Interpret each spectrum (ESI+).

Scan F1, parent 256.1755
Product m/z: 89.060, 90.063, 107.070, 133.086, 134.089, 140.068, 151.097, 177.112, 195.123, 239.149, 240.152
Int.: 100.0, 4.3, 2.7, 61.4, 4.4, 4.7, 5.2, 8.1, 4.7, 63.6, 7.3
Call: Best structure, with high confidence: pentaethylene glycol, OCCOCCOCCOCCOCCO (C10H22O6, [M+NH4]+). Likely class: Organooxygen compounds. tR 1.2 min.
Possible structures for C10H22O6 [M+NH4]+ (probability): pentaethylene glycol, OCCOCCOCCOCCOCCO 0.91; none of these 0.09
Assigned peaks: 239.149 C10H23O6+; 195.123 C8H19O5+ (piece *OCCOCCOCCOCCO); 177.112 C8H17O4+ (piece *CCOCCOCCOCCO); 151.097 C6H15O4+ (piece *OCCOCCOCCO); 133.086 C6H13O3+ (piece *CCOCCOCCO); 89.060 C4H9O2+ (piece *CCOCCO)

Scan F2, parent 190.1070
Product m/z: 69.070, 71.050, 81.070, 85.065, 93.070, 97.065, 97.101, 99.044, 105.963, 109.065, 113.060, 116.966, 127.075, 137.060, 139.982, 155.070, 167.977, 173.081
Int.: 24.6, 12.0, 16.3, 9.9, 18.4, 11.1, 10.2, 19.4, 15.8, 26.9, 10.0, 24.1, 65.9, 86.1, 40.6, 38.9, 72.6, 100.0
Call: C8H16NO4+; most likely C8H12O4 as [M+NH4]+. No structure assigned. tR 1.2 min.
Assigned peaks: 173.081 C8H13O4+; 155.070 C8H11O3+; 137.060 C8H9O2+; 127.075 C7H11O2+; 113.060 C6H9O2+; 109.065 C7H9O+; 99.044 C5H7O2+; 97.101 C7H13+; 97.065 C6H9O+; 93.070 C7H9+; 85.065 C5H9O+; 81.070 C6H9+; 71.050 C4H7O+; 69.070 C5H9+

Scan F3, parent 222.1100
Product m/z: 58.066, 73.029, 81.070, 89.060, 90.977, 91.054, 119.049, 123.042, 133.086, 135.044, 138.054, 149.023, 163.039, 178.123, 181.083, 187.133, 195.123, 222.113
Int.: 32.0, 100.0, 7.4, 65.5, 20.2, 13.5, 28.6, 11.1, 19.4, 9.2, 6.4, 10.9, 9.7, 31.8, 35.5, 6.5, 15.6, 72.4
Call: Ion formula C12H16NO3+; adduct and structure open. tR 1.2 min.
Assigned peaks: 222.113 precursor; 178.123 C11H16NO+; 163.039 C9H7O3+; 149.023 C8H5O3+; 138.054 C7H8NO2+; 135.044 C8H7O2+; 119.049 C8H7O+; 91.054 C7H7+; 81.070 C6H9+; 73.029 C3H5O2+; 58.066 C3H8N+

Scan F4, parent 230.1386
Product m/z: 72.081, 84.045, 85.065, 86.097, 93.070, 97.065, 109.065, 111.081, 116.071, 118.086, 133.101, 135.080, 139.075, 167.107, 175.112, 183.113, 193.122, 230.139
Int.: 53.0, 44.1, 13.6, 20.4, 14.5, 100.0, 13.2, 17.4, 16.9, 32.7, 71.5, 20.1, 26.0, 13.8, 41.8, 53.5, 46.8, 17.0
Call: Ion formula C11H20NO4+; adduct and structure open. Likely class: Carboxylic acids and derivatives. tR 1.2 min.
Assigned peaks: 230.139 precursor; 167.107 C10H15O2+; 139.075 C8H11O2+; 135.080 C9H11O+; 133.101 C10H13+; 118.086 C5H12NO2+; 116.071 C5H10NO2+; 111.081 C7H11O+; 109.065 C7H9O+; 97.065 C6H9O+; 93.070 C7H9+; 86.097 C5H12N+; 85.065 C5H9O+; 84.045 C4H6NO+; 72.081 C4H10N+

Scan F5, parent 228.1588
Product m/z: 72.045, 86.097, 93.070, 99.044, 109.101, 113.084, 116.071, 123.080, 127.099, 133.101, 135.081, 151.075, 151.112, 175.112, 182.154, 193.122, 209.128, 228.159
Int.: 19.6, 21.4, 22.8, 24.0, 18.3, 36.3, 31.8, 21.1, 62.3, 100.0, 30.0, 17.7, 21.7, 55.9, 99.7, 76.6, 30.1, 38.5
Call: C12H22NO3+; most likely C12H21NO3 as [M+H]+. No structure assigned. tR 1.2 min.
Assigned peaks: 228.159 precursor; 193.122 C12H17O2+; 182.154 C11H20NO+; 175.112 C12H15O+; 151.112 C10H15O+; 151.075 C9H11O2+; 135.081 C9H11O+; 133.101 C10H13+; 123.080 C8H11O+; 116.071 C5H10NO2+; 109.101 C8H13+; 99.044 C5H7O2+; 93.070 C7H9+; 86.097 C5H12N+; 72.045 C3H6NO+

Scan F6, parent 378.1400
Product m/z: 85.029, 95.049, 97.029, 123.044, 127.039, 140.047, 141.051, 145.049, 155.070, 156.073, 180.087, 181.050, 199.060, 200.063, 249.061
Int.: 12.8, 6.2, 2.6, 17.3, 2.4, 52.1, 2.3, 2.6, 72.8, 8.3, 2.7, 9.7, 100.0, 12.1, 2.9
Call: [M+NH4]+ of C15H20O10: Glucosyringic acid, COc1cc(C(=O)O)cc(OC)c1OC1OC(CO)C(O)C(O)C1O, or an isomer much like it. Likely class: Tannins. tR 1.1 min.
Possible structures for C15H20O10 [M+NH4]+ (probability): Glucosyringic acid, COc1cc(C(=O)O)cc(OC)c1OC1OC(CO)C(O)C(O)C1O 0.40; Benzoic acid + 1O, 2MeO, O-Hex, COc1cc(C(=O)OC2OC(CO)C(O)C(O)C2O)cc(OC)c1O 0.12; none of these 0.48
Assigned peaks: 199.060 C9H11O5+; 181.050 C9H9O4+; 155.070 C8H11O3+; 140.047 C7H8O3+•; 123.044 C7H7O2+; 95.049 C6H7O+; 85.029 C4H5O2+

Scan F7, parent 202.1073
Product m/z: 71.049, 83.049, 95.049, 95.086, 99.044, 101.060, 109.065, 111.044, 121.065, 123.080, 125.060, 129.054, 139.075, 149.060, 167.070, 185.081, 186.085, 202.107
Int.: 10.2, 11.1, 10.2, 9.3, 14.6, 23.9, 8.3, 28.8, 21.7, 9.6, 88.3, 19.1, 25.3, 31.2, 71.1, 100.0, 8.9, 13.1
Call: Ion formula C9H16NO4+; adduct and structure open. tR 1.1 min.
Assigned peaks: 202.107 precursor; 185.081 C9H13O4+; 167.070 C9H11O3+; 149.060 C9H9O2+; 139.075 C8H11O2+; 129.054 C6H9O3+; 125.060 C7H9O2+; 123.080 C8H11O+; 121.065 C8H9O+; 111.044 C6H7O2+; 109.065 C7H9O+; 101.060 C5H9O2+; 99.044 C5H7O2+; 95.086 C7H11+; 95.049 C6H7O+; 83.049 C5H7O+; 71.049 C4H7O+

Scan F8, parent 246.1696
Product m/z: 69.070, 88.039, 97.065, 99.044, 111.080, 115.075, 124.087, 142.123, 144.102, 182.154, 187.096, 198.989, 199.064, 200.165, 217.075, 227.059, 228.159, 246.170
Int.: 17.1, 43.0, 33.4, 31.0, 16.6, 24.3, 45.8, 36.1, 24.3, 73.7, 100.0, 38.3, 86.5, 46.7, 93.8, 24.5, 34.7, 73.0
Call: Ion formula C12H24NO4+; adduct and structure open. tR 1.1 min.
Assigned peaks: 246.170 precursor; 228.159 C12H22NO3+; 200.165 C11H22NO2+; 187.096 C9H15O4+; 182.154 C11H20NO+; 144.102 C7H14NO2+; 142.123 C8H16NO+; 115.075 C6H11O2+; 111.080 C7H11O+; 99.044 C5H7O2+; 97.065 C6H9O+; 88.039 C3H6NO2+; 69.070 C5H9+

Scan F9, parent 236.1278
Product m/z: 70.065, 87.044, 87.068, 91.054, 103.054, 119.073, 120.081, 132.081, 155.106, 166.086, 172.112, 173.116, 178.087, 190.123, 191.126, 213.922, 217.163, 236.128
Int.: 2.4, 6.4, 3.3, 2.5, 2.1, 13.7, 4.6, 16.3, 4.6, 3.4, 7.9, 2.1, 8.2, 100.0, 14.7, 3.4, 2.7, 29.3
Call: C13H18NO3+; most likely C13H17NO3 as [M+H]+. No structure assigned. Likely class: Carboxylic acids and derivatives. tR 1.1 min.
Possible structures for C13H17NO3 [M+H]+ (probability): CC(=O)C(C)NC(Cc1ccccc1)C(=O)O (in silico) 0.19; none of these 0.81
Assigned peaks: 236.128 precursor; 190.123 C12H16NO+; 178.087 C10H12NO2+; 172.112 C12H14N+; 155.106 C9H15O2+; 132.081 C9H10N+; 120.081 C8H10N+; 119.073 C8H9N+•; 87.044 C4H7O2+

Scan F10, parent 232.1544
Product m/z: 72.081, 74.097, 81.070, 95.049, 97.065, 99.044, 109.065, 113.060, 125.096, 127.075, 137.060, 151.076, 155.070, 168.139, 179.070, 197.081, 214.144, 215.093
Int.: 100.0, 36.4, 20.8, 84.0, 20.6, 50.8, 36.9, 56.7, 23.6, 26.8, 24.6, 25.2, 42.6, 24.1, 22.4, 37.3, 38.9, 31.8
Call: Ion formula C11H22NO4+; adduct and structure open. tR 1.3 min.
Assigned peaks: 214.144 C11H20NO3+; 168.139 C10H18NO+; 155.070 C8H11O3+; 151.076 C9H11O2+; 137.060 C8H9O2+; 127.075 C7H11O2+; 125.096 C8H13O+; 113.060 C6H9O2+; 109.065 C7H9O+; 99.044 C5H7O2+; 97.065 C6H9O+; 95.049 C6H7O+; 81.070 C6H9+

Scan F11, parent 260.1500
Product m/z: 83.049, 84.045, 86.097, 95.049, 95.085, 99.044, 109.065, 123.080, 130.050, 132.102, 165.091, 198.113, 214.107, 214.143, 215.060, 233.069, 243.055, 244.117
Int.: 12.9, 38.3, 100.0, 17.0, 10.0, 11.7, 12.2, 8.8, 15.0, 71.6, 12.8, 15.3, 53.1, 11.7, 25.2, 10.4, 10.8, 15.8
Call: C12H22NO5+; most likely C12H21NO5 as [M+H]+. No structure assigned. Likely class: Carboxylic acids and derivatives. tR 1.3 min.
Assigned peaks: 244.117 C11H18NO5+; 214.143 C11H20NO3+; 214.107 C10H16NO4+; 198.113 C10H16NO3+; 165.091 C10H13O2+; 132.102 C6H14NO2+; 130.050 C5H8NO3+; 123.080 C8H11O+; 109.065 C7H9O+; 99.044 C5H7O2+; 95.085 C7H11+; 95.049 C6H7O+; 86.097 C5H12N+; 84.045 C4H6NO+; 83.049 C5H7O+

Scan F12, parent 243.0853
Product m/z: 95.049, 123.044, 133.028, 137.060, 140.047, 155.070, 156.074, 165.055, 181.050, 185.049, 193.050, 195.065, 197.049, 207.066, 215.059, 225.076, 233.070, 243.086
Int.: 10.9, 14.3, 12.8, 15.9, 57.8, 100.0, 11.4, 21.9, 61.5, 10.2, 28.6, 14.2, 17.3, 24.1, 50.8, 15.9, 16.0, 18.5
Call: C11H15O6+; most likely C11H14O6 as [M+H]+. No structure assigned. Likely class: Organooxygen compounds. tR 1.3 min.
Possible structures for C11H14O6 [M+H]+ (probability): 2,3-dihydroxy-1-(4-hydroxy-3,5-dimethoxyphenyl)propan-1-one, COc1cc(C(=O)C(O)CO)cc(OC)c1O 0.48; methyl 2-hydroxy-2-(4-hydroxy-3,5-dimethoxyphenyl)acetate, COC(=O)C(O)c1cc(OC)c(O)c(OC)c1 0.04; none of these 0.48
Assigned peaks: 243.086 precursor; 225.076 C11H13O5+; 207.066 C11H11O4+; 195.065 C10H11O4+; 193.050 C10H9O4+; 181.050 C9H9O4+; 165.055 C9H9O3+; 155.070 C8H11O3+; 140.047 C7H8O3+•; 137.060 C8H9O2+; 133.028 C8H5O2+; 123.044 C7H7O2+; 95.049 C6H7O+

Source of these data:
Species: Homo sapiens
Mass spectrometer: Q Exactive
Study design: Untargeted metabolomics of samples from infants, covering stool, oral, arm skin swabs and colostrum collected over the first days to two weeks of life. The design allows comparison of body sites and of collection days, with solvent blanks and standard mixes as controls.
Time: day 2
Method: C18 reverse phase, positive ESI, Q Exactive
Extract: ethanol-water (9:1)
Keywords: SEED, untargeted metabolomics, fecal
